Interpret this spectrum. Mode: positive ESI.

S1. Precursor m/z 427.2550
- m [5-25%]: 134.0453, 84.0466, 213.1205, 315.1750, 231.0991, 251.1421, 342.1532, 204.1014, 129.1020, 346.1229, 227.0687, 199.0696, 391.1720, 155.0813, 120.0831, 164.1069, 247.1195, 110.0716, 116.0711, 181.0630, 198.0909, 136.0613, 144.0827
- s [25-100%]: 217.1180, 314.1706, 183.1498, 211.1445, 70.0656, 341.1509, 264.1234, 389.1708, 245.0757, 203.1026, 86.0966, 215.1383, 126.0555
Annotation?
Assigned ions: 314.1706 C14H24N3O5+, 264.1234 C14H18NO4+, 217.1180 C9H17N2O4+, 211.1445 C11H19N2O2+, 183.1498 C10H19N2O+, 70.0656 C4H8N+. Likely formula C20H34N4O6 ([M+H]+, ion C20H35N4O6+). Likely class: Polypeptides. (p = 0.91). It comes off at 135 s.
Structure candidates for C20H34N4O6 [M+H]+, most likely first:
  CCC(C)C(N)C(=O)N1CCCC1C(=O)N1CCCC1C(=O)NC(C(=O)O)C(C)O (in silico): 6%
  CC(C)CC(N)C(=O)N1CCCC1C(=O)N1CCCC1C(=O)NC(C(=O)O)C(C)O (in silico): 4%
  not listed: 90%

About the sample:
Organism: Pseudomonas aeruginosa
Acquired on: impact
This injection: setting: static 24-well plate, 37 C; medium: LB; strain: PAO1; time: 72 h
Project: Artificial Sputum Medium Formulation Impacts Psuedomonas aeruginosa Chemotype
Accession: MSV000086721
